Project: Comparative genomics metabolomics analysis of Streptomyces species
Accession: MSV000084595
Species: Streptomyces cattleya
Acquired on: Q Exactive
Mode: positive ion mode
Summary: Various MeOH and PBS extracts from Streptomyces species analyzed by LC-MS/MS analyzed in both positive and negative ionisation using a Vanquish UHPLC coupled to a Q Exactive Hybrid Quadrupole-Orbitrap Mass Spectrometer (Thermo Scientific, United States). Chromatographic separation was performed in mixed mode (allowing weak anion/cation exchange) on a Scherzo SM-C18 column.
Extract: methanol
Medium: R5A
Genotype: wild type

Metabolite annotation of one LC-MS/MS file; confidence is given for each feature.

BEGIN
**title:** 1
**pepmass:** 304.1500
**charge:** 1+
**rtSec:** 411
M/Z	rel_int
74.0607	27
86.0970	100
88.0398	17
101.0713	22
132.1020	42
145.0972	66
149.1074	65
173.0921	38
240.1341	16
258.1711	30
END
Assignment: C12H22N3O6+; most likely C12H21N3O6 as [M+H]+. No structure assigned.
Peaks:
- 240.1341 C11H18N3O3+ (CH2O2 + H2O lost)
- 173.0921 C7H13N2O3+
- 149.1074 C9H13N2+
- 145.0972 C6H13N2O2+
- 132.1020 C6H14NO2+
- 101.0713 C4H9N2O+
- 88.0398 C3H6NO2+
- 86.0970 C5H12N+
- 74.0607 C3H8NO+

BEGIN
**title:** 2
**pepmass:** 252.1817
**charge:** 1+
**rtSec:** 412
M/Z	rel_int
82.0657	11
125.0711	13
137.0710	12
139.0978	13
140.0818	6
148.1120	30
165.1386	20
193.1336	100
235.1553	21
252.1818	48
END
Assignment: Ion formula probably C12H22N5O+.
Candidates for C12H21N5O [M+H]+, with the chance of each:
- Arglecin, CC(C)Cc1ncc(CCCNC(=N)N)[nH]c1=O, p=0.09
- CC(C)C1C(=O)C(CCCNC(=N)N)=NC=C1N, p=0.09
- not listed, p=0.82
Peaks:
- 252.1818 precursor
- 235.1553 C12H19N4O+ (NH3 lost)
- 193.1336 C11H17N2O+ (CH5N3 lost)
- 165.1386 C10H17N2+ (C2H5N3O lost)
- 148.1120 C10H14N+
- 140.0818 C6H10N3O+
- 139.0978 C6H11N4+
- 137.0710 C7H9N2O+
- 125.0711 C6H9N2O+
- 82.0657 C5H8N+

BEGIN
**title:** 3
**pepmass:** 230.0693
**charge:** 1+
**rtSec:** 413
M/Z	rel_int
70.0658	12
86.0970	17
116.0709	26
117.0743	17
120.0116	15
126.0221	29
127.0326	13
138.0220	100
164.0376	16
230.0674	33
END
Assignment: Tentative: TES (C6H15NO6S, [M+H]+), O=S(=O)(O)CCNC(CO)(CO)CO, or a close isomer.
Peaks:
- 230.0674 precursor
- 164.0376 C5H10NO3S+ (CH6O3 lost)
- 138.0220 C3H8NO3S+ (C3H8O3 lost)
- 126.0221 C2H8NO3S+
- 120.0116 C3H6NO2S+

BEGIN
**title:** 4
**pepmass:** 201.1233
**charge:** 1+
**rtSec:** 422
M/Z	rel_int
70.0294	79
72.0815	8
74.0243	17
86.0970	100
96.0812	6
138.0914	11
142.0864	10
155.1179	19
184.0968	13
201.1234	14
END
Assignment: C9H17N2O3+; most likely C9H16N2O3 as [M+H]+. No structure assigned. Class: Carboxylic acids and derivatives.
Peaks:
- 201.1234 precursor
- 184.0968 C9H14NO3+ (NH3 lost)
- 155.1179 C8H15N2O+ (CH2O2 lost)
- 142.0864 C7H12NO2+ (C2H5NO lost)
- 138.0914 C8H12NO+ (CH5NO2 lost)
- 96.0812 C6H10N+
- 86.0970 C5H12N+
- 74.0243 C2H4NO2+
- 72.0815 C4H10N+
- 70.0294 C3H4NO+

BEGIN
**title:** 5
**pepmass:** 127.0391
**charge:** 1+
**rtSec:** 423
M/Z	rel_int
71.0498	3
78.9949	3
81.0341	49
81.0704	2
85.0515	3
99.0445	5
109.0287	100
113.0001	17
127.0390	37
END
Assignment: Ion formula C6H7O3+; adduct and structure open.
Peaks:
- 127.0390 precursor
- 109.0287 C6H5O2+ (H2O lost)
- 99.0445 C5H7O2+ (CO lost)
- 81.0341 C5H5O+ (CH2O2 lost)

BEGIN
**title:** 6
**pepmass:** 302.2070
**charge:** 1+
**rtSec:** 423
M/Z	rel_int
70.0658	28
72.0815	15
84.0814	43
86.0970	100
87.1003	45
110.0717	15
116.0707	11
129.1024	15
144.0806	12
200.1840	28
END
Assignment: C14H28N3O4+; most likely C14H27N3O4 as [M+H]+. No structure assigned.
Peaks:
- 144.0806 C10H10N+
- 129.1024 C6H13N2O+
- 116.0707 C5H10NO2+
- 110.0717 C5H8N3+
- 86.0970 C5H12N+
- 84.0814 C5H10N+
- 72.0815 C4H10N+
- 70.0658 C4H8N+

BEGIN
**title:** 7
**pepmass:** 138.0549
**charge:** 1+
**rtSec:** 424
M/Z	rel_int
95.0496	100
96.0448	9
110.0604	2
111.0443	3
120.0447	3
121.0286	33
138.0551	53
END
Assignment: Ion formula C7H8NO2+; adduct and structure open.
Peaks:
- 138.0551 precursor
- 121.0286 C7H5O2+ (NH3 lost)
- 96.0448 C5H6NO+ (C2H2O lost)
- 95.0496 C6H7O+ (HNCO lost)

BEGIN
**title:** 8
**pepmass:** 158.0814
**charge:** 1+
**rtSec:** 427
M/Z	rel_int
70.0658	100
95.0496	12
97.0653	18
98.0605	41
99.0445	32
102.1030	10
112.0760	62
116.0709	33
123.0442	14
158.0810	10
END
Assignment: Ion formula C7H12NO3+; adduct and structure open. Possibly formed in the source.
Peaks:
- 158.0810 precursor
- 123.0442 C7H7O2+ (H2O + NH3 lost)
- 116.0709 C5H10NO2+ (C2H2O lost)
- 112.0760 C6H10NO+ (CH2O2 lost)
- 99.0445 C5H7O2+ (C2H5NO lost)
- 98.0605 C5H8NO+ (C2H4O2 lost)
- 97.0653 C6H9O+ (CH3NO2 lost)
- 95.0496 C6H7O+ (CH5NO2 lost)
- 70.0658 C4H8N+ (C3H4O3 lost)

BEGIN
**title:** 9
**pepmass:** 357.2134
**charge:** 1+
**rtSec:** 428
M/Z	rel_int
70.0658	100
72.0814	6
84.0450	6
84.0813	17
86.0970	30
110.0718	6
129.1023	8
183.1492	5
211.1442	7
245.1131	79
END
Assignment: C16H29N4O5+; most likely C16H28N4O5 as [M+H]+. No structure assigned.
Peaks:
- 245.1131 C10H17N2O5+
- 211.1442 C11H19N2O2+
- 183.1492 C10H19N2O+
- 129.1023 C6H13N2O+
- 110.0718 C5H8N3+
- 86.0970 C5H12N+
- 84.0813 C5H10N+
- 84.0450 C4H6NO+
- 72.0814 C4H10N+
- 70.0658 C4H8N+

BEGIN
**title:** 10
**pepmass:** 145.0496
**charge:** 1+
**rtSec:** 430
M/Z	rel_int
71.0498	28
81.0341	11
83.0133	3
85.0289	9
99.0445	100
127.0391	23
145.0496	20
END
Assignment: Ion formula C6H9O4+; adduct and structure open.
Peaks:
- 145.0496 precursor
- 127.0391 C6H7O3+ (H2O lost)
- 99.0445 C5H7O2+ (CH2O2 lost)
- 85.0289 C4H5O2+ (C2H4O2 lost)
- 81.0341 C5H5O+ (CH2O2 + H2O lost)
- 71.0498 C4H7O+ (C2H2O3 lost)

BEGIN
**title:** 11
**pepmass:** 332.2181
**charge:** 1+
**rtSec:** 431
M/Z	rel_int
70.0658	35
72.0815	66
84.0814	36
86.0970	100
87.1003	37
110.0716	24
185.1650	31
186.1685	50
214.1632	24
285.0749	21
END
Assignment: C15H30N3O5+; most likely C15H29N3O5 as [M+H]+. No structure assigned.
Peaks:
- 185.1650 C10H21N2O+
- 110.0716 C5H8N3+
- 86.0970 C5H12N+
- 84.0814 C5H10N+
- 72.0815 C4H10N+
- 70.0658 C4H8N+

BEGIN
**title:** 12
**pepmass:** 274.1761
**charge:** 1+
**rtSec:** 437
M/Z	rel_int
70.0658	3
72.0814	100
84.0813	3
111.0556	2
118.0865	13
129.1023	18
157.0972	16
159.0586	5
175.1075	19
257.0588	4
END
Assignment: C12H24N3O4+; most likely C12H23N3O4 as [M+H]+. No structure assigned.
Candidates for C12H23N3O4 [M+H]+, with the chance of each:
- Val-Gly-Val, CC(C)C(N)C(=O)NCC(=O)NC(C(=O)O)C(C)C, p=0.50
- not listed, p=0.50
Peaks:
- 175.1075 C7H15N2O3+ (C5H9NO lost)
- 157.0972 C7H13N2O2+
- 129.1023 C6H13N2O+
- 118.0865 C5H12NO2+
- 72.0814 C4H10N+

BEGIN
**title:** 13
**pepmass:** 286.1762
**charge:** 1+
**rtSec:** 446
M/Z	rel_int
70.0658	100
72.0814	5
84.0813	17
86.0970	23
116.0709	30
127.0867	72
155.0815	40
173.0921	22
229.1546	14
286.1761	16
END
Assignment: C13H24N3O4+; most likely C13H23N3O4 as [M+H]+. No structure assigned.
Candidates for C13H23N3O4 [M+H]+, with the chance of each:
- Gly-Pro-Ile, CCC(C)C(NC(=O)C1CCCN1C(=O)CN)C(=O)O, p=0.16
- Gly-Pro-Leu, CC(C)CC(NC(=O)C1CCCN1C(=O)CN)C(=O)O, p=0.10
- not listed, p=0.74
Peaks:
- 286.1761 precursor
- 229.1546 C11H21N2O3+ (C2H3NO lost)
- 173.0921 C7H13N2O3+
- 155.0815 C7H11N2O2+
- 127.0867 C6H11N2O+
- 116.0709 C5H10NO2+
- 86.0970 C5H12N+
- 84.0813 C5H10N+
- 72.0814 C4H10N+
- 70.0658 C4H8N+

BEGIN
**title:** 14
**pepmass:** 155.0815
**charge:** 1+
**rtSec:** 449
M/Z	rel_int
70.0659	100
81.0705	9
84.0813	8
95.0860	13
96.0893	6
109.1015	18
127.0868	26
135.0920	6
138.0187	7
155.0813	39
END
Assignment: Ion formula C7H11N2O2+; adduct and structure open.
Candidates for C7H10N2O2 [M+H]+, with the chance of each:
- Cyclo-prolylglycine, O=C1NCC(=O)N2CCCC12, p=0.18
- 3-prop-2-enylpiperazine-2,5-dione, C=CCC1NC(=O)CNC1=O, p=0.08
- 3-propan-2-ylidenepiperazine-2,5-dione, CC(C)=C1NC(=O)CNC1=O, p=0.04
- not listed, p=0.70
Peaks:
- 155.0813 precursor
- 127.0868 C6H11N2O+ (CO lost)
- 84.0813 C5H10N+ (C2HNO2 lost)
- 81.0705 C6H9+ (CH2N2O2 lost)
- 70.0659 C4H8N+ (C3H3NO2 lost)

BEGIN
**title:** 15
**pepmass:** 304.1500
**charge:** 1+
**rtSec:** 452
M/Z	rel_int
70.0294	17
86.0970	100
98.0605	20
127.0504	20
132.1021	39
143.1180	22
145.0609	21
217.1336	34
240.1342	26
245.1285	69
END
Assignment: C12H22N3O6+; most likely C12H21N3O6 as [M+H]+. No structure assigned. Class: Polypeptides.
Candidates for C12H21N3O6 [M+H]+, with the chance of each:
- Asp-Gly-Leu, CC(C)CC(NC(=O)CNC(=O)C(N)CC(=O)O)C(=O)O, p=0.14
- Asp-Gly-Ile, CCC(C)C(NC(=O)CNC(=O)C(N)CC(=O)O)C(=O)O, p=0.08
- not listed, p=0.78
Peaks:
- 240.1342 C11H18N3O3+ (CH2O2 + H2O lost)
- 145.0609 C5H9N2O3+
- 143.1180 C7H15N2O+
- 132.1021 C6H14NO2+
- 127.0504 C5H7N2O2+
- 98.0605 C5H8NO+
- 86.0970 C5H12N+
- 70.0294 C3H4NO+

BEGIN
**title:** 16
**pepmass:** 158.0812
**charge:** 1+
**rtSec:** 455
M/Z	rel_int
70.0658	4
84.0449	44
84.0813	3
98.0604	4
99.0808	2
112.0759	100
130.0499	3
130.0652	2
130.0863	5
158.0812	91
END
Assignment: Ion formula C7H12NO3+; adduct and structure open. Class: Carboxylic acids and derivatives.
Candidates, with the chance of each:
- 2-(ethylamino)pentanedioic acid, CCNC(CCC(=O)O)C(=O)O as [M+H-H2O]+, p=0.10
- 1-ethyl-5-oxopyrrolidine-2-carboxylic acid, CCN1C(=O)CCC1C(=O)O as [M+H]+, p=0.06
- not listed, p=0.84
Peaks:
- 158.0812 precursor
- 130.0863 C6H12NO2+ (CO lost)
- 112.0759 C6H10NO+ (CH2O2 lost)
- 98.0604 C5H8NO+ (C2H4O2 lost)
- 84.0449 C4H6NO+ (C3H6O2 lost)

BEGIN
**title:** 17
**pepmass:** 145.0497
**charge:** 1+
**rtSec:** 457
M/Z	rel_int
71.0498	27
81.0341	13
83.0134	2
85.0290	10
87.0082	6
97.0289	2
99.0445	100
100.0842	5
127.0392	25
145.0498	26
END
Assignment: Ion formula C6H9O4+; adduct and structure open.
Peaks:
- 145.0498 precursor
- 127.0392 C6H7O3+ (H2O lost)
- 99.0445 C5H7O2+ (CH2O2 lost)
- 87.0082 C3H3O3+ (C3H6O lost)
- 85.0290 C4H5O2+ (C2H4O2 lost)
- 81.0341 C5H5O+ (CH2O2 + H2O lost)
- 71.0498 C4H7O+ (C2H2O3 lost)

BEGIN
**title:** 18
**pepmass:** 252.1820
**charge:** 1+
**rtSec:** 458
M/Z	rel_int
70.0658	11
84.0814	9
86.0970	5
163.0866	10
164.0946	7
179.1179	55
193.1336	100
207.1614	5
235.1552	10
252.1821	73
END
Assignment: Ion formula probably C12H22N5O+.
Candidates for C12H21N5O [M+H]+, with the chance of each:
- Arglecin, CC(C)Cc1ncc(CCCNC(=N)N)[nH]c1=O, p=0.09
- CC(C)C1C(=O)C(CCCNC(=N)N)=NC=C1N, p=0.09
- not listed, p=0.82
Peaks:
- 252.1821 precursor
- 235.1552 C12H19N4O+ (NH3 lost)
- 207.1614 C11H19N4+ (CH3NO lost)
- 193.1336 C11H17N2O+ (CH5N3 lost)
- 179.1179 C10H15N2O+ (C2H7N3 lost)
- 163.0866 C9H11N2O+ (C3H11N3 lost)
- 86.0970 C5H12N+
- 84.0814 C5H10N+
- 70.0658 C4H8N+

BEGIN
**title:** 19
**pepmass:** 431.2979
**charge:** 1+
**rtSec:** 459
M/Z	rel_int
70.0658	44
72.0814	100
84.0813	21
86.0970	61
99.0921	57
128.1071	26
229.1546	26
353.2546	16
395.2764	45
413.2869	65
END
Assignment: Ion formula C19H39N6O5+; adduct and structure open. Another ion of the same compound would help confirm this.
Peaks:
- 413.2869 C19H37N6O4+ (H2O lost)
- 395.2764 C19H35N6O3+ (2 H2O lost)
- 353.2546 C18H33N4O3+ (CH6N2O2 lost)
- 229.1546 C11H21N2O3+
- 128.1071 C7H14NO+
- 99.0921 C5H11N2+
- 86.0970 C5H12N+
- 84.0813 C5H10N+
- 72.0814 C4H10N+
- 70.0658 C4H8N+

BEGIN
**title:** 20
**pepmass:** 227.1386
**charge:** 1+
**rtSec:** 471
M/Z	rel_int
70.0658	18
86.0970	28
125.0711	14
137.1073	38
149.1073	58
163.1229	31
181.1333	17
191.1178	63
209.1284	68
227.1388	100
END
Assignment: C11H19N2O3+; most likely C11H18N2O3 as [M+H]+. No structure assigned. Class: Diazines.
Candidates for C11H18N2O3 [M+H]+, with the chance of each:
- Cc1nc(C)c(CC(O)C(O)CO)nc1C (in silico), p=0.12
- not listed, p=0.88
Peaks:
- 227.1388 precursor
- 209.1284 C11H17N2O2+ (H2O lost)
- 191.1178 C11H15N2O+ (2 H2O lost)
- 181.1333 C10H17N2O+ (CH2O2 lost)
- 163.1229 C10H15N2+ (CH2O2 + H2O lost)
- 149.1073 C9H13N2+ (C2H6O3 lost)
- 137.1073 C8H13N2+ (C3H6O3 lost)
- 125.0711 C6H9N2O+
- 86.0970 C5H12N+
- 70.0658 C4H8N+

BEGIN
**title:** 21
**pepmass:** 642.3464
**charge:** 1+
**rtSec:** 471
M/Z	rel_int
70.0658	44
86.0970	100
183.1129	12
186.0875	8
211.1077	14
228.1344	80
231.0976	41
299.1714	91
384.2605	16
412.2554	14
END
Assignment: C28H48N7O10+; most likely C28H47N7O10 as [M+H]+. No structure assigned. Class: Polypeptides.
Peaks:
- 231.0976 C9H15N2O5+
- 228.1344 C10H18N3O3+
- 211.1077 C10H15N2O3+
- 186.0875 C7H12N3O3+
- 183.1129 C9H15N2O2+
- 86.0970 C5H12N+
- 70.0658 C4H8N+

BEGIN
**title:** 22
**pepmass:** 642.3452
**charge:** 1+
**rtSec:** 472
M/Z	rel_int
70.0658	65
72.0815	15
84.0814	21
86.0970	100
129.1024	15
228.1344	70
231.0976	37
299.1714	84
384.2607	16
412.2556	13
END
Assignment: C28H48N7O10+; most likely C28H47N7O10 as [M+H]+. No structure assigned. Class: Polypeptides.
Peaks:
- 231.0976 C9H15N2O5+
- 228.1344 C10H18N3O3+
- 129.1024 C6H13N2O+
- 86.0970 C5H12N+
- 84.0814 C5H10N+
- 72.0815 C4H10N+
- 70.0658 C4H8N+

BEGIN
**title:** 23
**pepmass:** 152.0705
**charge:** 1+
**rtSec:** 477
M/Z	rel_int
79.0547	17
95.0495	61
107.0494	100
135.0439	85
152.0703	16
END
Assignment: Ion formula C8H10NO2+; adduct and structure open.
Peaks:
- 152.0703 precursor
- 135.0439 C8H7O2+ (NH3 lost)
- 107.0494 C7H7O+ (CH3NO lost)
- 95.0495 C6H7O+ (C2H3NO lost)
- 79.0547 C6H7+ (C2H3NO2 lost)

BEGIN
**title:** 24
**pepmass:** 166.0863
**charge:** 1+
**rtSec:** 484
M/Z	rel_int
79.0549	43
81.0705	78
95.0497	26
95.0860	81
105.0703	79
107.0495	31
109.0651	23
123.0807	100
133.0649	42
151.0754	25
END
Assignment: Ion formula C9H12NO2+; adduct and structure open.
Peaks:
- 123.0807 C8H11O+ (HNCO lost)
- 109.0651 C7H9O+ (C2H3NO lost)
- 107.0495 C7H7O+ (C2H5NO lost)
- 105.0703 C8H9+ (CH3NO2 lost)
- 95.0860 C7H11+ (C2HNO2 lost)
- 95.0497 C6H7O+ (C3H5NO lost)
- 81.0705 C6H9+ (C3H3NO2 lost)
- 79.0549 C6H7+ (C3H5NO2 lost)

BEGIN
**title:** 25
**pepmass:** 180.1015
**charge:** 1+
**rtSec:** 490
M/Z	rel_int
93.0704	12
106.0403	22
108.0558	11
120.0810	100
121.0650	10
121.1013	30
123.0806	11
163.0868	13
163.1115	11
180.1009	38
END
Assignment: Ion formula C10H14NO2+; adduct and structure open.
Peaks:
- 180.1009 precursor
- 123.0806 C8H11O+ (C2H3NO lost)
- 121.1013 C9H13+ (CHNO2 lost)
- 121.0650 C8H9O+ (C2H5NO lost)
- 120.0810 C8H10N+ (C2H4O2 lost)
- 93.0704 C7H9+ (C3H5NO2 lost)

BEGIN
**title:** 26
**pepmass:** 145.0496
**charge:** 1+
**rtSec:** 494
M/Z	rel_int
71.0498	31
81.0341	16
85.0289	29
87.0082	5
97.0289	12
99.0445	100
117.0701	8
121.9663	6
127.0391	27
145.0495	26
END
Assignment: Ion formula C6H9O4+; adduct and structure open.
Peaks:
- 145.0495 precursor
- 127.0391 C6H7O3+ (H2O lost)
- 99.0445 C5H7O2+ (CH2O2 lost)
- 97.0289 C5H5O2+ (CH4O2 lost)
- 87.0082 C3H3O3+ (C3H6O lost)
- 85.0289 C4H5O2+ (C2H4O2 lost)
- 81.0341 C5H5O+ (CH2O2 + H2O lost)
- 71.0498 C4H7O+ (C2H2O3 lost)

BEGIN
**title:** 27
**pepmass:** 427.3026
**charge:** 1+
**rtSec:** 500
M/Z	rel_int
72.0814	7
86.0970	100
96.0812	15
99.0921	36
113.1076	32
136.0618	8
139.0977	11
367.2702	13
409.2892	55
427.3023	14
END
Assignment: leupeptin, CC(=O)NC(CC(C)C)C(=O)NC(CC(C)C)C(=O)NC(C=O)CCCNC(=N)N or a close isomer (C20H38N6O4, [M+H]+). Class: Carboxylic acids and derivatives.
Peaks:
- 427.3023 precursor
- 367.2702 C19H35N4O3+ (CH4N2O lost)
- 139.0977 C6H11N4+
- 136.0618 C5H6N5+
- 113.1076 C6H13N2+
- 99.0921 C5H11N2+
- 96.0812 C6H10N+
- 86.0970 C5H12N+
- 72.0814 C4H10N+

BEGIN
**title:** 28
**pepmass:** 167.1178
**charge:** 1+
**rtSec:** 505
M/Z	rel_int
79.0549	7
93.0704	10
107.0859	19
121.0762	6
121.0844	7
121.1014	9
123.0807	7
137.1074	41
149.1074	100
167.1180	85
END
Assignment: Ion formula C9H15N2O+; adduct and structure open.
Peaks:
- 167.1180 precursor
- 149.1074 C9H13N2+ (H2O lost)
- 137.1074 C8H13N2+ (CH2O lost)
- 123.0807 C8H11O+ (CH4N2 lost)
- 121.0762 C7H9N2+ (C2H6O lost)
- 107.0859 C8H11+ (CH4N2O lost)
- 93.0704 C7H9+ (C2H6N2O lost)
- 79.0549 C6H7+ (C3H8N2O lost)

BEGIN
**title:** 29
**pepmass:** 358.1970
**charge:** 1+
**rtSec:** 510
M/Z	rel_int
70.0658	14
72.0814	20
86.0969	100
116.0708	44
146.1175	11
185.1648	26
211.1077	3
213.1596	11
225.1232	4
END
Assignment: C16H28N3O6+; most likely C16H27N3O6 as [M+H]+. No structure assigned. Class: Carboxylic acids and derivatives.
Candidates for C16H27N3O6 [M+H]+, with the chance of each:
- CCC(C)C(NC(=O)C(CO)NC(C)=O)C(=O)N1CCCC1C(=O)O (in silico), p=0.12
- not listed, p=0.88
Peaks:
- 225.1232 C11H17N2O3+
- 213.1596 C11H21N2O2+
- 185.1648 C10H21N2O+
- 146.1175 C7H16NO2+
- 116.0708 C5H10NO2+
- 86.0969 C5H12N+
- 72.0814 C4H10N+
- 70.0658 C4H8N+

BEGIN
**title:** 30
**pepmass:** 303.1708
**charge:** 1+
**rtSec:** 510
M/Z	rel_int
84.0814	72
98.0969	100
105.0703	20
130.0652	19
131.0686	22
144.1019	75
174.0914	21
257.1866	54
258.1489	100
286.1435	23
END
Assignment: Ion formula C17H23N2O3+; adduct and structure open.
Peaks:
- 286.1435 C17H20NO3+ (NH3 lost)
- 258.1489 C16H20NO2+ (CH3NO lost)
- 174.0914 C11H12NO+
- 144.1019 C7H14NO2+
- 130.0652 C9H8N+
- 105.0703 C8H9+
- 98.0969 C6H12N+
- 84.0814 C5H10N+
